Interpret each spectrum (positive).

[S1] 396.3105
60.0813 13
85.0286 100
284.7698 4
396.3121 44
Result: Ion formula C23H42NO4+; adduct and structure open. Likely class: Fatty Acyls. Eluted at 343 s.
Peak formulas, by exact mass: 396.3121 = precursor | 85.0286 = C4H5O2+ | 60.0813 = C3H10N+

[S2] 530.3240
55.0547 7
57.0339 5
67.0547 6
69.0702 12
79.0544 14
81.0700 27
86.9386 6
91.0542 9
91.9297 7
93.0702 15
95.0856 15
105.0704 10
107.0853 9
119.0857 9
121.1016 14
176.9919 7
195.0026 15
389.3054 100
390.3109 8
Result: [M+H]+ of LPE 22:4, C27H48NO7P (rule-based lipid annotation). Double-bond position and branching are not determined. Eluted at 380 s.
Peak formulas, by exact mass: 389.3054 = C25H41O3+ | 121.1016 = C9H13+ | 119.0857 = C9H11+ | 107.0853 = C8H11+ | 105.0704 = C8H9+ | 95.0856 = C7H11+ | 93.0702 = C7H9+ | 91.0542 = C7H7+ | 81.0700 = C6H9+ | 79.0544 = C6H7+ | 69.0702 = C5H9+ | 67.0547 = C5H7+ | 57.0339 = C3H5O+ | 55.0547 = C4H7+

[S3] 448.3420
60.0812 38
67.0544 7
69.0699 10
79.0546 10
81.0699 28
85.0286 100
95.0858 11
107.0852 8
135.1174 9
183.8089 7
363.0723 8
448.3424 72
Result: C27H45NO4, seen as [M+H]+: CAR 20:4. Class: acylcarnitine. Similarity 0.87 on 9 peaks. Eluted at 377 s.
Peak formulas, by exact mass: 448.3424 = precursor | 135.1174 = C10H15+ | 107.0852 = C8H11+ | 95.0858 = C7H11+ | 85.0286 = C4H5O2+ | 81.0699 = C6H9+ | 79.0546 = C6H7+ | 69.0699 = C5H9+ | 67.0544 = C5H7+ | 60.0812 = C3H10N+

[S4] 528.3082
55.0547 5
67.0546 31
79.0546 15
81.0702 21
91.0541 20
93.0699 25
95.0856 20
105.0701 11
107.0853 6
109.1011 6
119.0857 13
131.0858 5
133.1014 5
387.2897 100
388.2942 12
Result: Level 3: LPE 22:5 | C27H46NO7P | [M+H]+. Eluted at 363 s.
Peak formulas, by exact mass: 387.2897 = C25H39O3+ | 133.1014 = C10H13+ | 131.0858 = C10H11+ | 119.0857 = C9H11+ | 109.1011 = C8H13+ | 107.0853 = C8H11+ | 105.0701 = C8H9+ | 95.0856 = C7H11+ | 93.0699 = C7H9+ | 91.0541 = C7H7+ | 81.0702 = C6H9+ | 79.0546 = C6H7+ | 67.0546 = C5H7+ | 55.0547 = C4H7+

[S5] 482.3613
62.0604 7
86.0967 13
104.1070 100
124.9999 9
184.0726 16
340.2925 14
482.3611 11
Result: Lipid LPC O-16:0 (C24H52NO6P, [M+H]+), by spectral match. (ether lysophosphatidylcholine). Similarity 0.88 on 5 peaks. Eluted at 383 s.
Peak formulas, by exact mass: 482.3611 = precursor | 184.0726 = C5H15NO4P+ | 124.9999 = C2H6O4P+ | 104.1070 = C5H14NO+ | 86.0967 = C5H12N+

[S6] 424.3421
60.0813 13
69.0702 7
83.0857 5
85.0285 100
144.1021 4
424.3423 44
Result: Ion formula C25H46NO4+; adduct and structure open. Likely class: Fatty Acyls. Eluted at 376 s.
Peak formulas, by exact mass: 424.3423 = precursor | 144.1021 = C7H14NO2+ | 85.0285 = C4H5O2+ | 83.0857 = C6H11+ | 69.0702 = C5H9+ | 60.0813 = C3H10N+

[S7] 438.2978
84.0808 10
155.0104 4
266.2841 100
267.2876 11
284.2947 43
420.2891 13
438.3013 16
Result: C21H44NO6P, seen as [M+H]+: LPE O-16:1. Double-bond position and branching are not determined. Compound class: ether lysophosphatidylethanolamine. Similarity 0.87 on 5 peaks. Eluted at 377 s.
Peak formulas, by exact mass: 438.3013 = precursor | 420.2891 = C21H43NO5P+ loss of H2O | 284.2947 = C18H38NO+ | 266.2841 = C18H36N+ | 155.0104 = C3H8O5P+ | 84.0808 = C5H10N+

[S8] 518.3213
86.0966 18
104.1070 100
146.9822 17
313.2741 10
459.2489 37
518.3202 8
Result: LPC 16:0, C24H50NO7P, [M+Na]+ (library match). Belongs to lysophosphatidylcholine. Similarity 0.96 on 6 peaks. Eluted at 377 s.
Peak formulas, by exact mass: 518.3202 = precursor | 459.2489 = C21H41NaO7P+ loss of C3H9N | 313.2741 = C19H37O3+ | 146.9822 = C2H5NaO4P+ | 104.1070 = C5H14NO+ | 86.0966 = C5H12N+

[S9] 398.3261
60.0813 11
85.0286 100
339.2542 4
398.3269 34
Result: Ion formula C23H44NO4+; adduct and structure open. Likely class: Fatty Acyls. Eluted at 362 s.
Peak formulas, by exact mass: 398.3269 = precursor | 339.2542 = C20H35O4+ loss of C3H9N | 85.0286 = C4H5O2+ | 60.0813 = C3H10N+

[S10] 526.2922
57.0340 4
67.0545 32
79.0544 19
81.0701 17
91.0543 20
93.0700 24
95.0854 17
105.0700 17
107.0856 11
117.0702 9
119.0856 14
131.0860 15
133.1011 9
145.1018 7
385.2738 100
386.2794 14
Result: Level 3: LPE 22:6 | C27H44NO7P | [M+H]+. Eluted at 353 s.
Peak formulas, by exact mass: 385.2738 = C25H37O3+ | 145.1018 = C11H13+ | 133.1011 = C10H13+ | 131.0860 = C10H11+ | 119.0856 = C9H11+ | 117.0702 = C9H9+ | 107.0856 = C8H11+ | 105.0700 = C8H9+ | 95.0854 = C7H11+ | 93.0700 = C7H9+ | 91.0543 = C7H7+ | 81.0701 = C6H9+ | 79.0544 = C6H7+ | 67.0545 = C5H7+ | 57.0340 = C3H5O+

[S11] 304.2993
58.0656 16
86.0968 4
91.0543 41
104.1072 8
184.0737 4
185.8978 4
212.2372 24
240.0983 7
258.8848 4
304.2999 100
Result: [M]+ of C21H38N: Benzododecinium, CCCCCCCCCCCC[N+](C)(C)Cc1ccccc1, or an isomer much like it. Likely class: Benzene and substituted derivatives. Eluted at 365 s.
Peak formulas, by exact mass: 304.2999 = precursor | 212.2372 = C14H30N+ loss of C7H8 | 91.0543 = C7H7+ | 86.0968 = C5H12N+ | 58.0656 = C3H8N+
Structure candidates for C21H38N [M]+, most likely first: Benzododecinium, CCCCCCCCCCCC[N+](C)(C)Cc1ccccc1 0.93 | none of these 0.07

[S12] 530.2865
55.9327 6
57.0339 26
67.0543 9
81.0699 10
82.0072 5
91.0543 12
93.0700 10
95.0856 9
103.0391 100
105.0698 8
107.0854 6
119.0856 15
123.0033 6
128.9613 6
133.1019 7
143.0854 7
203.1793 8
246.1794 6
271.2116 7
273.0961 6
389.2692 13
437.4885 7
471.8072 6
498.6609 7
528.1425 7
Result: Ion formula C26H45NO8P+; adduct and structure open. Likely class: Glycerophospholipids. Eluted at 370 s.
Peak formulas, by exact mass: 389.2692 = C24H37O4+ | 203.1793 = C15H23+ | 143.0854 = C11H11+ | 133.1019 = C10H13+ | 119.0856 = C9H11+ | 107.0854 = C8H11+ | 105.0698 = C8H9+ | 103.0391 = C4H7O3+ | 95.0856 = C7H11+ | 93.0700 = C7H9+ | 91.0543 = C7H7+ | 81.0699 = C6H9+ | 67.0543 = C5H7+ | 57.0339 = C3H5O+

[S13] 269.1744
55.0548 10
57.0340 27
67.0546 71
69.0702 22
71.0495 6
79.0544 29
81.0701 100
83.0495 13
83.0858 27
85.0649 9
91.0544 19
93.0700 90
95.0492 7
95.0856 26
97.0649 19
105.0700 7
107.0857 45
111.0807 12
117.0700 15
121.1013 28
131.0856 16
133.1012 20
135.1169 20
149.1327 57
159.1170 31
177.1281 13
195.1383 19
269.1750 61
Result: Ion formula C15H25O4+; adduct and structure open. Eluted at 356 s.
Peak formulas, by exact mass: 269.1750 = precursor | 195.1383 = C12H19O2+ loss of C3H6O2 | 177.1281 = C12H17O+ loss of C3H8O3 | 159.1170 = C12H15+ | 149.1327 = C11H17+ | 135.1169 = C10H15+ | 133.1012 = C10H13+ | 131.0856 = C10H11+ | 121.1013 = C9H13+ | 117.0700 = C9H9+ | 111.0807 = C7H11O+ | 107.0857 = C8H11+ | 105.0700 = C8H9+ | 97.0649 = C6H9O+ | 95.0856 = C7H11+ | 95.0492 = C6H7O+ | 93.0700 = C7H9+ | 91.0544 = C7H7+ | 85.0649 = C5H9O+ | 83.0858 = C6H11+ | 83.0495 = C5H7O+ | 81.0701 = C6H9+ | 79.0544 = C6H7+ | 71.0495 = C4H7O+ | 69.0702 = C5H9+ | 67.0546 = C5H7+ | 57.0340 = C3H5O+ | 55.0548 = C4H7+

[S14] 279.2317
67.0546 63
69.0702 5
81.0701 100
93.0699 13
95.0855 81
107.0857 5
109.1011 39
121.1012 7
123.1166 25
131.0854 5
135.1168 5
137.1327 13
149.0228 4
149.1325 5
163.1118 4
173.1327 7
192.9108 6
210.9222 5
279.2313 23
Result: Ion formula C18H31O2+; adduct and structure open. Likely class: Fatty Acyls. Eluted at 375 s.
Peak formulas, by exact mass: 279.2313 = precursor | 163.1118 = C11H15O+ | 149.1325 = C11H17+ | 137.1327 = C10H17+ | 135.1168 = C10H15+ | 131.0854 = C10H11+ | 123.1166 = C9H15+ | 121.1012 = C9H13+ | 109.1011 = C8H13+ | 107.0857 = C8H11+ | 95.0855 = C7H11+ | 93.0699 = C7H9+ | 81.0701 = C6H9+ | 69.0702 = C5H9+ | 67.0546 = C5H7+

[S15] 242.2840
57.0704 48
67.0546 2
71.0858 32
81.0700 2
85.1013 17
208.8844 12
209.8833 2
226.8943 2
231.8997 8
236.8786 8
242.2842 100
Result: Ion formula C16H36N+; adduct and structure open. Likely class: Organonitrogen compounds. Eluted at 378 s.
Peak formulas, by exact mass: 242.2842 = precursor | 85.1013 = C6H13+ | 71.0858 = C5H11+ | 57.0704 = C4H9+

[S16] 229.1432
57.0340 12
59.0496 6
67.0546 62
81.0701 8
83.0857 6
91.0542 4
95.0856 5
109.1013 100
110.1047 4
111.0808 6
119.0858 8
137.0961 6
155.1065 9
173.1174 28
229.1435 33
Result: C12H21O4+; most likely C12H20O4 as [M+H]+. No structure assigned. Eluted at 358 s.
Peak formulas, by exact mass: 229.1435 = precursor | 173.1174 = C9H17O3+ loss of C3H4O | 155.1065 = C9H15O2+ loss of C3H6O2 | 137.0961 = C9H13O+ loss of C3H8O3 | 119.0858 = C9H11+ | 111.0808 = C7H11O+ | 109.1013 = C8H13+ | 95.0856 = C7H11+ | 91.0542 = C7H7+ | 83.0857 = C6H11+ | 81.0701 = C6H9+ | 67.0546 = C5H7+ | 59.0496 = C3H7O+ | 57.0340 = C3H5O+

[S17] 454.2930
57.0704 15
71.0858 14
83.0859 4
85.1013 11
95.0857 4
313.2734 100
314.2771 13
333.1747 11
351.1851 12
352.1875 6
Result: Fragments are those of a lysophosphatidylethanolamine. Mass fits LPE 16:0, C21H44NO7P, as [M+H]+. Eluted at 364 s.
Peak formulas, by exact mass: 313.2734 = C19H37O3+ | 95.0857 = C7H11+ | 85.1013 = C6H13+ | 83.0859 = C6H11+ | 71.0858 = C5H11+ | 57.0704 = C4H9+

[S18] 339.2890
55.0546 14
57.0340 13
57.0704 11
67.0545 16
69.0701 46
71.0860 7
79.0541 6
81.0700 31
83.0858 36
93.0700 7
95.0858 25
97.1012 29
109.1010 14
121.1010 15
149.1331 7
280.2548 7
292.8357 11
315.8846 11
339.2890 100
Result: Ion formula C21H39O3+; adduct and structure open. Likely class: Glycerolipids. Eluted at 373 s.
Peak formulas, by exact mass: 339.2890 = precursor | 149.1331 = C11H17+ | 121.1010 = C9H13+ | 109.1010 = C8H13+ | 97.1012 = C7H13+ | 95.0858 = C7H11+ | 93.0700 = C7H9+ | 83.0858 = C6H11+ | 81.0700 = C6H9+ | 79.0541 = C6H7+ | 71.0860 = C5H11+ | 69.0701 = C5H9+ | 67.0545 = C5H7+ | 57.0704 = C4H9+ | 57.0340 = C3H5O+ | 55.0546 = C4H7+

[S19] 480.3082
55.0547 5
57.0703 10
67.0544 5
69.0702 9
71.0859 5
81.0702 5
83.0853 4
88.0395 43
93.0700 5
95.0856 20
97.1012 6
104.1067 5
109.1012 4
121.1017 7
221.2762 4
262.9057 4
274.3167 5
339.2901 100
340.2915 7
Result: Level 3: LPE 18:1 | C23H46NO7P | [M+H]+. Eluted at 371 s.
Peak formulas, by exact mass: 339.2901 = C21H39O3+ | 121.1017 = C9H13+ | 109.1012 = C8H13+ | 97.1012 = C7H13+ | 95.0856 = C7H11+ | 93.0700 = C7H9+ | 88.0395 = C3H6NO2+ | 83.0853 = C6H11+ | 81.0702 = C6H9+ | 71.0859 = C5H11+ | 69.0702 = C5H9+ | 67.0544 = C5H7+ | 57.0703 = C4H9+ | 55.0547 = C4H7+

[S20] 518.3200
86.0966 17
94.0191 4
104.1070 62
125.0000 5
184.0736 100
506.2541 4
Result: Ion formula C24H50NNaO7P+; adduct and structure open. Likely class: Glycerophospholipids. This ion alone may not settle the call. Eluted at 341 s.
Peak formulas, by exact mass: 104.1070 = C5H14NO+ | 86.0966 = C5H12N+

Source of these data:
Sample origin: Mus musculus
Acquired on: Q Exactive
Method: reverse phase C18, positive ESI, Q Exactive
Extract: methanol-water (1:1)
Project: ABX 3D Mouse Plates 1-16
